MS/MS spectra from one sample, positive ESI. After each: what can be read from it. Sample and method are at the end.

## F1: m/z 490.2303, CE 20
**over 60%** 279.160 [C16H23O4+]
**25 to 60%** 261.149 [C16H21O3+]
**5 to 25%** 159.117 [C12H15+]	437.181 [C22H29O9+]
**up to 5%** 66.060	284.202	284.757	298.181	419.172	468.779
-> Ion C22H36NO11+, likely [M+NH4]+ of C22H32O11; structure open. (p = 0.96).

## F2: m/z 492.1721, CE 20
**over 60%** 281.103 [C14H17O6+]
**25 to 60%** 299.113 [C14H19O7+]
**5 to 25%** 178.225	263.092 [C14H15O5+]
**up to 5%** 78.874	239.092	298.166	317.071	379.043	474.039
-> Ion C20H30NO13+, likely [M+NH4]+ of C20H26O13; structure open. (p = 0.91).

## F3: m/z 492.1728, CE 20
**over 60%** 281.103 [C14H17O6+]
**25 to 60%** 299.113 [C14H19O7+]
**5 to 25%** 317.070	358.023
**up to 5%** 135.984	239.090	263.092 [C14H15O5+]	373.686	391.071	439.124
-> Ion C20H30NO13+, likely [M+NH4]+ of C20H26O13; structure open. (p = 0.92).

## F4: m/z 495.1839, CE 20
**over 60%** 319.152 [C16H24NaO5+]
**25 to 60%** 495.184 [precursor]
**up to 5%** 224.130	293.864	305.348	323.108	337.059	355.071	393.023	435.114
-> Ion C22H32NaO11+, likely [M+Na]+ of C22H32O11; structure open. This ion alone may not settle the call. (p = 0.90).

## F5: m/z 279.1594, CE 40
**over 60%** 149.023 [C8H5O3+]
**25 to 60%** 200.919	219.057
**5 to 25%** 56.965	81.070 [C6H9+]	84.960	117.070 [C9H9+]	119.002	159.117 [C12H15+]	163.028
-> The ion is C16H23O4+. Possibly formed in the source. (p = 1.00).

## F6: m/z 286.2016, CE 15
**over 60%** 286.202 [precursor]
**5 to 25%** 85.029 [C4H5O2+]	227.128 [C12H19O4+]
**up to 5%** 60.081 [C3H10N+]	92.881	97.101 [C7H13+]	222.899	244.917	251.128	280.905
-> CAR 8:1, C15H27NO4, [M+H]+; acylcarnitine by its class-specific fragments. The chain is known only by its carbons and double bonds.

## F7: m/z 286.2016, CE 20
**over 60%** 286.202 [precursor]
**25 to 60%** 85.029 [C4H5O2+]	227.128 [C12H19O4+]
**5 to 25%** 60.081 [C3H10N+]	97.101 [C7H13+]	163.112	191.016	191.107 [C12H15O2+]	245.013	263.039
-> Fragments are those of a acylcarnitine. Mass fits CAR 8:1, C15H27NO4, as [M+H]+.

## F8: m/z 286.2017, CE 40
**over 60%** 85.029 [C4H5O2+]
**5 to 25%** 84.960	97.101 [C7H13+]	117.070 [C9H9+]	191.016
**up to 5%** 55.054	81.070	144.102	216.890	252.910
-> The ion is C15H28NO4+. (p = 1.00).

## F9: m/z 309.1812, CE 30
**over 60%** 126.091 [C7H12NO+]
**25 to 60%** 166.086 [C9H12NO2+]
**5 to 25%** 55.054 [C4H7+]	83.086 [C6H11+]	291.171 [C16H23N2O3+]
**up to 5%** 136.076	138.091	154.086	168.102 [C9H14NO2+]	186.113
-> Ion C16H25N2O4+; neutral C16H24N2O4, RDBE 6; structure open.

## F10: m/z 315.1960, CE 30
**over 60%** 187.112 [C13H15O+]
**5 to 25%** 173.096 [C12H13O+]	199.112 [C14H15O+]	213.128 [C15H17O+]	223.904	227.144 [C16H19O+]	241.915	251.899	269.191 [C19H25O+]	315.196 [precursor]
-> Ion C20H27O3+, likely [M+H]+ of C20H26O3; structure open. (p = 0.93).
Structure candidates for C20H26O3 [M+H]+, most likely first: 34% CC(C)c1ccc2c(c1)C(=O)CC1C(C)(C(=O)O)CCCC21C | 4% CC(C)c1ccc2c(c1)C(=O)CC1C(C)(OC=O)CCCC21C | 62% other

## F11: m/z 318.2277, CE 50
**over 60%** 85.029 [C4H5O2+]
**5 to 25%** 55.054 [C4H7+]	56.965	69.070 [C5H9+]	72.081 [C4H10N+]	84.960	163.018	248.068
**up to 5%** 179.024	276.062
-> Level 3: CAR 9:0;O | C16H31NO5 | [M+H]+. The places of the oxygens and of any double bond are not determined.

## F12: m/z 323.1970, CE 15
**over 60%** 323.198 [precursor]
**5 to 25%** 264.124 [C14H18NO4+]	277.096
**up to 5%** 144.102 [C7H14NO2+]	165.055 [C9H9O3+]	180.102 [C10H14NO2+]	225.044	279.092	281.070	319.017
-> The ion is C17H27N2O4+. (p = 0.95).

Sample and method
Species named by the depositors: Homo sapiens
Data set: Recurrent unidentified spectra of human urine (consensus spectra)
